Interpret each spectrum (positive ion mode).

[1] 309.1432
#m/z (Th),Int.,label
117.0344,5,C8H5O+
130.0869,6,C6H12NO2+
135.0442,11,C8H7O2+
145.0295,13,C9H5O2+
147.1127,10,C6H15N2O2+
163.0387,100,C9H7O3+
164.0425,11,
C15H20N2O5, [M+H]+: Caffeoyl lysine or an isomer (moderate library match). c1(O)cc(C=CC(=O)NCCCCC(N)C(=O)O)ccc1O. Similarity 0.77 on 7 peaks. RT = 1.3 min

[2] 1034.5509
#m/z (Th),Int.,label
97.0299,5,C5H5O2+
114.0918,7,C6H12NO+
115.0390,10,C5H7O3+
126.1277,4,C8H16N+
127.0392,8,C6H7O3+
145.0495,14,C6H9O4+
161.1327,4,C12H17+
163.0602,11,C6H11O5+
173.1315,4,C13H17+
241.0684,4,
255.2105,27,C19H27+
256.2126,8,
273.2201,23,C19H29O+
398.3404,9,
416.3499,17,
417.3526,5,
435.2746,6,C25H39O6+
578.4026,15,
579.4041,5,
1016.5441,8,
1017.5502,4,
1034.5498,100,C50H84NO21+ precursor
Tentative: Tomatine (C50H83NO21, [M+H]+), CC1CCC2(NC1)OC1CC3C4CCC5CC(OC6OC(CO)C(OC7OC(CO)C(O)C(OC8OCC(O)C(O)C8O)C7OC7OC(CO)C(O)C(O)C7O)C(O)C6O)CCC5(C)C4CCC3(C)C1C2C, or a close isomer. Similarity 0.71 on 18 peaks. RT = 3.2 min

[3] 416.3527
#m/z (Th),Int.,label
114.0926,2,C6H12NO+
124.1129,1,C8H14N+
126.1285,1,C8H16N+
135.1177,1,C10H15+
145.1012,1,C11H13+
147.1174,2,C11H15+
151.1124,1,
159.1164,1,C12H15+
161.1330,10,C12H17+
162.1359,1,
163.1118,1,
173.1326,1,
213.1639,1,
255.2104,9,C19H27+
256.2135,2,
273.2215,27,C19H29O+
274.2249,4,
398.3414,15,C27H44NO+ loss of H2O
399.3430,4,
400.3442,1,
414.3362,2,
416.3548,100,C27H46NO2+ precursor
Level 3: C27H45NO2 | [M+H]+ | Tomatidine or isomer | C1CC(O)CC2CCC3C(CCC4(C)C3CC3OC5(CCC(C)CN5)C(C)C34)C12C. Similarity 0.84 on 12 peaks. RT = 3.5 min

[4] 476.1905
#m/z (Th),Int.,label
121.0657,11,C8H9O+
145.0294,13,C9H5O2+
146.0334,4,
147.0446,6,C9H7O2+
177.0545,100,C10H9O3+
178.0587,11,
189.1281,3,
191.1062,5,C12H15O2+
207.1369,3,
314.1381,74,C18H20NO4+
315.1404,17,
316.1442,3,
C24H30NO9+; most likely C24H29NO9 as [M+H]+. No structure assigned. RT = 2.7 min.
Ranked candidates for C24H29NO9 [M+H]+: COc1cc(C=CC(=O)NCCc2ccc(O)cc2)ccc1OC1OC(CO)C(O)C(O)C1O 47%; N-feruloyl tyramine-4-O-glucoside, COc1cc(C=CC(=O)NCCc2ccc(OC3OC(CO)C(O)C(O)C3O)cc2)ccc1O 30%; something else 23%

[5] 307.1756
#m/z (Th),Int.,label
114.1023,4,C5H12N3+
115.0870,3,C5H11N2O+
117.0330,5,C8H5O+
145.0289,25,C9H5O2+
157.1098,5,
177.0546,100,C10H9O3+
178.0586,11,
248.1287,5,C14H18NO3+ loss of CH5N3
290.1463,4,
305.1568,3,
307.1759,19,C15H23N4O3+ precursor
[M+H]+ of C15H22N4O3. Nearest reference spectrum Feruloyl agmatine, COc1cc(C=CC(=O)NCCCCN=C(N)N)ccc1O; the fit is partial, so an isomer is as likely. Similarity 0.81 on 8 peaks. RT = 2.3 min

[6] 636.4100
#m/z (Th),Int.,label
131.0858,6,C10H11+
140.1087,4,
145.0507,7,C6H9O4+
149.0963,15,C10H13O+
161.1325,13,C12H17+
163.1125,7,C11H15O+
166.1226,4,C10H16NO+
255.2096,51,C19H27+
256.2135,15,
273.2199,14,C19H29O+
435.2717,30,C25H39O6+
436.2757,7,
547.3618,22,C32H51O7+ loss of C3H7NO2
548.3665,11,
558.3787,7,C33H52NO6+ loss of C2H6O3
574.3712,5,C33H52NO7+ loss of C2H6O2
576.3885,100,C33H54NO7+ loss of C2H4O2
577.3921,34,
578.3958,15,
618.3995,14,C35H56NO8+ loss of H2O
619.4020,4,
636.4103,48,C35H58NO9+ precursor
C35H58NO9+; most likely C35H57NO9 as [M+H]+. No structure assigned. Likely class: Steroids and steroid derivatives. RT = 3.5 min.
Ranked candidates for C35H57NO9 [M+H]+: CC(=O)OC1CC(C)CNC12OC1CC3C4CCC5CC(OC6OC(CO)C(O)C(O)C6O)CCC5(C)C4CCC3(C)C1C2C (in silico) 19%; something else 81%

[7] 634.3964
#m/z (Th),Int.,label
131.0864,7,C10H11+
145.0505,3,
145.1024,3,
147.1173,4,C11H15+
149.0969,13,C10H13O+
157.1024,8,C12H13+
163.1123,6,C11H15O+
253.1952,47,C19H25+
254.1984,9,
271.2050,18,C19H27O+
272.2084,4,
433.2568,12,C25H37O6+
434.2606,3,
545.3464,20,C32H49O7+ loss of C3H7NO2
546.3481,5,
556.3621,8,
574.3736,100,C33H52NO7+ loss of C2H4O2
575.3763,33,
576.3806,8,
616.3832,10,C35H54NO8+ loss of H2O
617.3873,3,
634.3947,38,C35H56NO9+ precursor
C35H56NO9+; most likely C35H55NO9 as [M+H]+. No structure assigned. RT = 3.4 min.
Ranked candidates for C35H55NO9 [M+H]+: CC(=O)OC1CC(C)CNC12OC1CC3C4CC=C5CC(OC6OC(CO)C(O)C(O)C6O)CCC5(C)C4CCC3(C)C1C2C (in silico) 19%; something else 81%

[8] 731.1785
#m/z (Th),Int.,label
135.0451,1,
163.0385,15,C9H7O3+
164.0432,3,
179.0343,2,
185.0184,1,
197.0426,1,
215.0518,4,C7H12NaO6+
359.0693,2,
374.0721,2,
375.1252,1,
377.0832,100,
377.1419,2,
378.0859,19,
379.0894,4,
387.0575,1,
393.0512,1,
411.0584,2,
429.0703,2,
586.1212,1,
Ion formula C32H36NaO18+; adduct and structure open. Likely class: Organooxygen compounds. RT = 2.1 min

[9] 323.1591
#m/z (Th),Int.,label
117.0359,9,
130.0880,5,
145.0295,36,C9H5O2+
146.0316,6,
149.0614,3,
163.0412,3,
177.0543,100,C10H9O3+
178.0574,11,
323.1617,3,C16H23N2O5+ precursor
C16H23N2O5+; most likely C16H22N2O5 as [M+H]+. No structure assigned. Likely class: Cinnamic acids and derivatives. RT = 1.6 min.
Ranked candidates for C16H22N2O5 [M+H]+: Feruloyl lysine, COc1cc(C=CC(=O)NCCCCC(N)C(=O)O)ccc1O (in silico) 12%; COc1cc(C=CC(=O)NC(CCCCN)C(=O)O)ccc1O (in silico) 3%; something else 85%

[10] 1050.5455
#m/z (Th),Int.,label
112.0769,8,C6H10NO+
127.0406,6,C6H7O3+
145.0499,23,C6H9O4+
149.0972,5,C10H13O+
161.1325,5,C12H17+
163.0600,13,C6H11O5+
255.2100,37,C19H27+
256.2123,9,
273.2193,16,
274.2239,7,
325.1147,5,C12H21O10+
396.3231,5,
414.3330,9,
432.3466,4,C27H46NO3+
435.2701,5,C32H35O+
576.3884,10,
577.3859,5,
1032.5355,100,C50H82NO21+ loss of H2O
1033.5382,53,
1034.5421,19,
1035.5432,6,
1050.5479,7,C50H84NO22+ precursor
C50H84NO22+; most likely C50H83NO22 as [M+H]+. No structure assigned. RT = 3.0 min.
Ranked candidates for C50H83NO22 [M+H]+: Lycoperoside H, CC1CNC2C(C)C3C(CC4C5CCC6CC(OC7OC(CO)C(OC8OC(CO)C(O)C(OC9OCC(O)C(O)C9O)C8OC8OC(CO)C(O)C(O)C8O)C(O)C7O)CCC6(C)C5CCC43C)OC2(O)C1 18%; CC1CNC2(OC3CC4C5CCC6CC(OC7OC(CO)C(OC8OC(CO)C(O)C(OC9OCC(O)C(O)C9O)C8OC8OC(CO)C(O)C(O)C8O)C(O)C7O)CCC6(C)C5CCC4(C)C3C2C)C(O)C1 (in silico) 15%; something else 67%

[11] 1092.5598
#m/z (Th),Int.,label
97.0301,8,
115.0405,12,C5H7O3+
127.0402,11,C6H7O3+
131.0863,11,C10H11+
133.0507,10,C5H9O4+
145.0500,30,C6H9O4+
149.0967,23,C10H13O+
161.1325,9,C12H17+
163.0607,26,C6H11O5+
163.1121,12,C11H15O+
166.1227,9,C10H16NO+
180.1380,6,C11H18NO+
255.2107,51,C19H27+
256.2135,10,
273.2204,23,C19H29O+
295.1010,7,C11H19O9+
414.3354,13,
1032.5367,100,C50H82NO21+ loss of C2H4O2
1033.5399,43,
1034.5432,19,
1074.5503,9,C52H84NO22+ loss of H2O
1092.5577,44,C52H86NO23+ precursor
C52H86NO23+; most likely C52H85NO23 as [M+H]+. No structure assigned. RT = 3.4 min.
Ranked candidates for C52H85NO23 [M+H]+: CC(=O)OC1CC(C)CNC12OC1CC3C4CCC5CC(OC6OC(CO)C(OC7OC(CO)C(O)C(OC8OCC(O)C(O)C8O)C7OC7OC(CO)C(O)C(O)C7O)C(O)C6O)CCC5(C)C4CCC3(C)C1C2C 41%; something else 59%

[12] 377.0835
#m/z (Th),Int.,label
117.0342,10,
145.0297,7,
163.0390,28,C9H7O3+
164.0420,5,
179.0303,10,
185.0191,13,
197.0408,5,
215.0518,17,C7H12NaO6+
273.0281,5,
274.0312,5,
359.0773,14,C16H16NaO8+ loss of H2O
377.0833,100,C16H18NaO9+ precursor
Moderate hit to Chlorogenic Acid, O=C(C=Cc1ccc(O)c(O)c1)OC1CC(O)(C(=O)O)CC(O)C1O; C16H18O9 as [M+Na]+. The formula is firmer than the structure. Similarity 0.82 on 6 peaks. Possibly an in-source product of scan 8. RT = 2.1 min

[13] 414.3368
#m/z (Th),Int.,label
109.1028,1,
114.0930,1,
121.1021,1,
124.1133,1,
126.1282,1,C8H16N+
133.1014,1,
147.1169,2,C11H15+
151.1125,1,
157.1012,2,C12H13+
159.1167,1,C12H15+
171.1177,1,C13H15+
173.1314,1,
175.1116,1,C12H15O+
253.1947,9,C19H25+
254.1973,2,
271.2053,10,C19H27O+
272.2080,2,
273.2184,1,
396.3260,11,C27H42NO+ loss of H2O
397.3268,3,
398.3349,1,
414.3381,100,C27H44NO2+ precursor
Neutral formula C27H43NO2 ([M+H]+); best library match Solasodine, SMILES CC1CCC2(NC1)OC1CC3C4CC=C5CC(O)CCC5(C)C4CCC3(C)C1C2C. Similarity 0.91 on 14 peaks. RT = 3.4 min

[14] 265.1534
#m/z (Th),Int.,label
117.0338,9,C8H5O+
145.0287,55,C9H5O2+
146.0334,8,
149.0577,5,
150.0618,3,
177.0543,100,C10H9O3+ feruloyl acylium
178.0582,12,
179.0597,3,
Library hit: Feruloylputrescine; C14H20N2O3; [M+H]+; COc1cc(C=CC(=O)NCCCCN)ccc1O. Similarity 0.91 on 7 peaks. RT = 1.3 min

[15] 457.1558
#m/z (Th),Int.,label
97.0307,20,
99.0464,2,
109.0305,7,
115.0406,33,C5H7O3+
116.0435,2,
127.0403,34,C6H7O3+
128.0429,2,
133.0509,26,C5H9O4+
145.0506,100,C6H9O4+
146.0535,6,
163.0607,45,C6H11O5+
164.0632,3,
169.0485,1,
193.0494,2,
223.0601,6,C11H11O5+
241.0700,10,C11H13O6+
259.0802,11,C11H15O7+
277.0907,2,
289.0915,1,
295.1022,16,C11H19O9+
296.1039,2,
325.1107,6,
Ion formula C17H29O14+; adduct and structure open. RT = 3.5 min

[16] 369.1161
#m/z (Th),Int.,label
117.0348,5,C8H5O+
145.0288,37,C9H5O2+
146.0347,4,
149.0603,11,C9H9O2+
177.0548,100,C10H9O3+
178.0579,14,
207.0621,3,
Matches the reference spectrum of 4-Feruloylquinic acid. Formula C17H20O9, ion [M+H]+, structure COc1cc(C=CC(=O)OC2C(O)CC(O)(C(=O)O)CC2O)ccc1O. The spectrum does not separate it from 3-O-Feruloylquinic acid (COc1cc(C=CC(=O)OC2CC(O)(C(=O)O)CC(O)C2O)ccc1O). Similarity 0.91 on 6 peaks. RT = 2.6 min

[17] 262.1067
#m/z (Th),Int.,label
117.0355,11,
135.0470,3,
136.0525,5,
145.0285,50,C9H5O2+
149.0593,5,C9H9O2+
155.1181,6,
163.0380,4,
177.0544,100,C10H9O3+ loss of C4H7NO
178.0497,8,C9H8NO3+ loss of C5H8O
222.1126,4,
248.1259,4,
262.1057,18,C14H16NO4+ precursor
Ion C14H16NO4+; neutral C14H15NO4, RDBE 8; structure open. RT = 2.0 min

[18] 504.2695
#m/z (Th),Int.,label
100.0779,6,
112.1113,5,C7H14N+
119.0514,5,
129.1389,5,C7H17N2+
147.0401,6,C4H7N2O4+
153.0538,14,
165.0489,6,
175.0400,7,C10H7O3+
207.0646,58,
208.0673,6,
222.1136,30,C12H16NO3+
223.1156,6,
236.1257,5,C8H18N3O5+
252.1220,62,C13H18NO4+
253.1232,7,
266.1401,16,C14H20NO4+
293.1869,8,C16H25N2O3+
310.2093,8,
487.2512,5,
502.2520,6,
504.2680,100,C26H38N3O7+ precursor
C26H38N3O7+; most likely C26H37N3O7 as [M+H]+. No structure assigned. RT = 2.5 min.
Ranked candidates for C26H37N3O7 [M+H]+: COc1cc(CCC(=O)NCCCCNCCCNC(=O)CCc2ccc(O)c(O)c2)cc(O)c1O (in silico) 8%; COc1c(O)ccc(CCC(=O)NCCCCNCCCNC(=O)CCc2ccc(O)c(O)c2)c1O (in silico) 3%; COc1cc(CCC(=O)NCCCNCCCCNC(=O)CCc2ccc(O)c(O)c2)cc(O)c1O (in silico) 3%; something else 86%

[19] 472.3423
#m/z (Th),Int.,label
131.0871,4,
147.1171,3,
149.0971,12,C10H13O+
157.1022,4,C12H13+
163.1110,3,
171.1183,2,
180.1359,2,
253.1936,22,C19H25+
254.1971,4,
271.2053,43,C19H27O+
272.2081,8,
273.2186,5,
355.2607,4,
383.2919,21,
384.2970,8,
394.3101,7,C27H40NO+ loss of C2H6O3
412.3207,100,C27H42NO2+ loss of C2H4O2
413.3243,25,
414.3325,9,
454.3299,8,C29H44NO3+ loss of H2O
455.3322,4,
472.3429,35,C29H46NO4+ precursor
Ion formula C29H46NO4+; adduct and structure open. Likely class: Steroids and steroid derivatives. RT = 3.4 min

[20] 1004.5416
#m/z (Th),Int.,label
115.0398,11,C5H7O3+
127.0410,3,
133.0497,7,C5H9O4+
144.1414,3,
145.0486,6,C6H9O4+
161.1299,7,
193.0524,4,
211.0558,3,
254.2030,3,
255.2106,15,C19H27+
259.0826,3,C11H15O7+
273.2205,9,C19H29O+
274.2250,4,
380.3317,3,C27H42N+
416.3481,8,
435.2736,4,C25H39O6+
436.2751,3,
578.4041,3,
986.5271,8,C49H80NO19+ loss of H2O
987.5383,4,
1002.5171,3,
1004.5404,100,C49H82NO20+ precursor
C49H82NO20+; most likely C49H81NO20 as [M+H]+. No structure assigned. Likely class: Steroids and steroid derivatives. RT = 3.6 min

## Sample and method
Species: Solanum lycopersicum
Acquired on: maXis
Method: maXis QTOF, C18, positive mode
Material: flower
Study: 3D Nightshade MaXis
